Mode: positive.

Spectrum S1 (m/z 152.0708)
92.9005:9 107.0495:100[C7H7O+] 134.0602:4[C8H8NO+] 152.0705:17[C8H10NO2+ precursor]
ID: The ion is C8H10NO2+. (p = 1.00). Retention 0.6 min.

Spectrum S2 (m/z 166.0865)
93.0704:6[C7H9+] 120.0810:3 121.0651:100[C8H9O+] 142.9670:11 166.0854:7[C9H12NO2+ precursor]
ID: The ion is C9H12NO2+. (p = 1.00). Retention 1.2 min.

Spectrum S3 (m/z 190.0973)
107.0607:5[C6H7N2+] 117.0702:29[C9H9+] 129.0700:2 144.0808:4 145.0649:14 147.0792:45[C8H9N3+•] 148.0869:8[C8H10N3+] 172.0752:5 173.0598:10 190.0979:100[C10H12N3O+ precursor]
ID: C10H12N3O+; most likely C10H11N3O as [M+H]+. No structure assigned. (p = 0.99). Retention 2.1 min.

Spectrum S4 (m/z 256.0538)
68.0501:14 92.0500:22[C6H6N+] 93.0580:23 99.0557:25 107.0608:4 108.0448:66[C6H6NO+] 109.0481:5 110.0502:4 110.0603:4 138.0550:4 146.0713:4 147.0792:17 156.0115:8 157.0150:8 158.0066:100 160.0870:16 188.0820:13 256.0555:26[C13H10N3OS+ precursor]
ID: Formula only (level 4): C13H9N3OS, [M+H]+. Retention 2.1 min.

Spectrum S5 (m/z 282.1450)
58.0657:5[C3H8N+] 85.0402:7[C3H5N2O+] 86.0606:28[C4H8NO+] 141.1024:100[C7H13N2O+] 169.0968:8[C8H13N2O2+] 187.1080:44[C8H15N2O3+] 197.0917:6[C9H13N2O3+]
ID: C13H20N3O4+; most likely C13H19N3O4 as [M+H]+. No structure assigned. (p = 0.89). Retention 2.4 min.
Chance of each structure for C13H19N3O4 [M+H]+: CC(C)CC1NC(=O)N(CC(=O)N2CCCC2=O)C1=O (in silico), p=16%; none of these, p=84%

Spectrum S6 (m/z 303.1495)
86.0969:5 91.0546:4 93.0704:9[C7H9+] 105.0701:3 121.0650:100[C8H9O+] 130.0650:3 183.0918:77[C12H11N2+] 188.1434:26 230.1544:4 303.1493:65[C20H19N2O+ precursor]
ID: Formula only (level 4): C20H18N2O, [M+H]+. Retention 2.5 min.

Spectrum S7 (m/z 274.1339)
144.0445:11 145.0761:4 157.0761:100[C10H9N2+] 170.0710:3 274.1342:33[C18H16N3+ precursor]
ID: Tentative composition C18H16N3+. (p = 0.58). Retention 2.7 min.

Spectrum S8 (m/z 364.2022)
72.0814:9[C4H10N+] 74.0971:5[C4H12N+] 105.0704:3 120.0810:23[C8H10N+] 130.0652:5[C9H8N+] 132.0810:37[C9H10N+] 219.1126:8[C12H15N2O2+] 219.1503:16[C13H19N2O+] 220.0873:4 220.1122:100[C16H14N+] 259.1248:4 277.1335:24[C18H17N2O+] 346.1912:4 364.2076:3
ID: C22H26N3O2+; most likely C22H25N3O2 as [M+H]+. No structure assigned. (p = 0.86). Retention 3.0 min.

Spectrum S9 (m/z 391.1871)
57.0706:8[C4H9+] 70.0658:40[C4H8N+] 73.0209:5 74.0971:6[C4H12N+] 85.0654:7[C5H9O+] 116.0710:100[C5H10NO2+] 136.0756:43[C8H10NO+] 219.8682:21 278.1592:9 300.8968:6 303.3198:8 373.0073:5
ID: C20H27N2O6+; most likely C20H26N2O6 as [M+H]+. No structure assigned. Likely class: Carboxylic acids and derivatives. (p = 0.97). Retention 3.1 min.
Chance of each structure for C20H26N2O6 [M+H]+: CC(C)CC(=O)C(=O)NC(Cc1ccc(O)cc1)C(=O)N1CCCC1C(=O)O (in silico), p=14%; CCC(C)C(=O)C(=O)NC(Cc1ccc(O)cc1)C(=O)N1CCCC1C(=O)O (in silico), p=7%; none of these, p=79%

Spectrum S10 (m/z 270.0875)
105.0339:8[C7H5O+] 146.0610:5[C9H8NO+] 185.0709:100[C11H9N2O+] 211.1362:4 213.0662:52[C12H9N2O2+] 224.0817:55[C13H10N3O+] 270.0856:33[C14H12N3O3+ precursor]
ID: C14H12N3O3+; most likely C14H11N3O3 as [M+H]+. No structure assigned. Likely class: Carboxylic acids and derivatives. (p = 1.00). Retention 3.3 min.
Chance of each structure for C14H11N3O3 [M+H]+: O=C(O)CNC(=O)c1nccc2c1[nH]c1ccccc12 (in silico), p=13%; O=C(O)CNC(=O)c1cc2c(cn1)[nH]c1ccccc12 (in silico), p=7%; none of these, p=80%

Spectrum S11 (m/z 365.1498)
105.0337:14[C7H5O+] 144.0444:11[C9H6NO+] 216.0818:4 234.0913:7[C16H12NO+] 262.0866:100[C17H12NO2+] 347.1504:4
ID: Formula only (level 4): C21H20N2O4, [M+H]+. Retention 3.4 min.

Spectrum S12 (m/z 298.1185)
87.0448:6[C4H7O2+] 145.8759:4 149.9407:4 167.0613:4 185.0710:100[C11H9N2O+] 194.0715:8[C12H8N3+] 213.0658:48[C12H9N2O2+] 280.1083:29[C16H14N3O2+] 298.1206:25[C16H16N3O3+ precursor]
ID: C16H16N3O3+; most likely C16H15N3O3 as [M+H]+. No structure assigned. (p = 0.99). Retention 3.5 min.
Chance of each structure for C16H15N3O3 [M+H]+: O=C(O)CCCNC(=O)c1cc2c(cn1)[nH]c1ccccc12 (in silico), p=17%; none of these, p=83%

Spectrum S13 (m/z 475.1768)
74.0970:16[C4H12N+] 130.0651:13[C9H8N+] 144.0445:60[C9H6NO+] 175.0864:7[C10H11N2O+] 178.0737:5 185.0712:100 197.0710:8 213.0656:9 245.1074:91 273.1024:57 303.3132:11 303.3475:7 312.1117:9[C13H11FN9+] 314.1285:8 330.1224:22 332.1752:7[C14H19FN9+] 457.1638:9
ID: Ion C19H21F2N10O3+; neutral C19H20F2N10O3, RDBE 14; structure open. Retention 3.7 min.

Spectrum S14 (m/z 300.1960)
130.0653:9[C9H8N+] 158.0602:100[C10H8NO+] 159.0680:36[C10H9NO+•] 300.1961:14[C19H26NO2+ precursor]
ID: The ion is C19H26NO2+. (p = 0.99). Retention 3.9 min.

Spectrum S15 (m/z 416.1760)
74.0968:6 282.1156:6 283.1229:100[C20H15N2+] 284.1308:15[C20H16N2+•] 388.1814:4 416.1756:58[C28H22N3O+ precursor]
ID: Level 4: C28H21N3O | [M+H]+. Retention 3.9 min.

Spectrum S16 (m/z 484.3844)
57.0705:28[C4H9+] 65.0877:6 71.0861:29[C5H11+] 73.0656:7[C4H9O+] 74.0972:32 76.0590:6 80.9486:8 85.1015:19[C6H13+] 86.9682:6 89.0602:100[C4H9O2+] 133.0859:31[C6H13O3+] 141.1628:9 177.1128:12[C8H17O4+] 253.2941:6 371.1071:7
ID: The ion is C24H54NO8+. Likely class: Organooxygen compounds. (p = 0.92). Retention 5.0 min.

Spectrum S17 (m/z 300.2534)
52.9360:12 55.9052:12 57.0704:50[C4H9+] 62.0606:19[C2H8NO+] 71.0862:12[C5H11+] 72.0813:100[C4H10N+] 74.0969:11[C4H12N+] 85.1016:18[C6H13+] 97.1020:10[C7H13+] 118.0862:40[C5H12NO2+] 162.0431:15 218.2638:43 221.0967:11 244.2650:12 268.8123:11 291.3328:11
ID: C17H34NO3+; most likely C17H33NO3 as [M+H]+. No structure assigned. Likely class: Carboxylic acids and derivatives. (p = 0.98). Retention 5.1 min.
Chance of each structure for C17H33NO3 [M+H]+: Val-C12:0, CCCCCCCCCCCC(=O)NC(C(=O)O)C(C)C, p=13%; 2-(dodecanoylamino)pentanoic acid, CCCCCCCCCCCC(=O)NC(CCC)C(=O)O, p=5%; none of these, p=82%

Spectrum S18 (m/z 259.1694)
55.0549:17[C4H7+] 57.0706:17[C4H9+] 80.9484:15 83.0498:17[C5H7O+] 86.0607:12 101.0601:90[C5H9O2+] 111.0444:100[C6H7O2+] 129.0548:84 129.0703:13[C10H9+] 133.1013:37[C10H13+] 146.0600:69 147.0650:33 171.1165:13[C13H15+] 185.1168:14 213.1024:13 219.2159:12 241.0974:28 241.1586:65[C17H21O+]
ID: The ion is C17H23O2+. (p = 0.99). Retention 5.2 min.
Chance of each structure for C17H22O2 [M+H]+: Cicutoxin, CCCC(O)C=CC=CC=CC#CC#CCCCO, p=7%; none of these, p=93%

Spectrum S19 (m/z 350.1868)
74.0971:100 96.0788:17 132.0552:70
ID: No annotation. Retention 5.6 min.

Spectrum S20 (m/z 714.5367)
57.0705:10[C4H9+] 74.0971:40 87.0445:7[C4H7O2+] 89.0604:19[C4H9O2+] 133.0852:10[C6H13O3+] 154.8943:4 183.1632:4 260.1481:3 283.2629:100[C18H35O2+] 514.2095:4 586.7078:3 670.1149:4
ID: The ion is C36H76NO12+. (p = 0.98). Retention 5.6 min.

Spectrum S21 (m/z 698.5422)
71.0862:3 89.0603:16[C4H9O2+] 133.0859:8[C6H13O3+] 311.2945:100[C20H39O2+] 311.3368:3
ID: C36H76NO11+; most likely C36H72O11 as [M+NH4]+. No structure assigned. Likely class: Fatty Acyls. (p = 0.95). Retention 5.8 min.
Chance of each structure for C36H72O11 [M+NH4]+: CCCCCCCCCCCCCCCCCC(=O)OCCOCCOCCOCCOCCOCCOCCOCCOCCO, p=49%; none of these, p=51%

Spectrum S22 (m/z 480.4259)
57.0707:35[C4H9+] 71.0861:31[C5H11+] 74.0971:67 83.0860:7[C6H11+] 85.1018:18[C6H13+] 89.0602:100 97.1012:7[C7H13+] 130.9895:6 133.0859:32 145.9696:5 151.0970:5[C6H15O4+] 218.2227:32 239.1464:6 303.3323:11
ID: The ion is C26H58NO6+. Likely class: Organooxygen compounds. (p = 0.98). Retention 5.8 min.

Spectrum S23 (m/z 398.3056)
130.0653:7[C9H8N+] 158.0601:100[C10H8NO+] 159.0679:32[C10H9NO+•] 218.2656:3 398.3043:13[C26H40NO2+ precursor]
ID: Tentative composition C26H40NO2+. (p = 0.60). Retention 6.0 min.
Chance of each structure for C26H39NO2 [M+H]+: CCCCCCCCCCCCCCCC(=O)OCc1ccc2cccnc2c1 (in silico), p=5%; quinolin-4-ylmethyl hexadecanoate, CCCCCCCCCCCCCCCC(=O)OCc1ccnc2ccccc12, p=5%; none of these, p=90%

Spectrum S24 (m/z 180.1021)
73.0291:100[C3H5O2+] 108.0811:98[C7H10N+] 124.1424:6 180.1021:61[C10H14NO2+ precursor]
ID: C10H14NO2+; most likely C10H13NO2 as [M+H]+. No structure assigned. (p = 0.94). Retention 6.4 min.

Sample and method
Organism: Bacillus subtilis
Treatment: sulfamethoxazole
Project: ChemProp2-Xenobiotic Metabolism
Keywords: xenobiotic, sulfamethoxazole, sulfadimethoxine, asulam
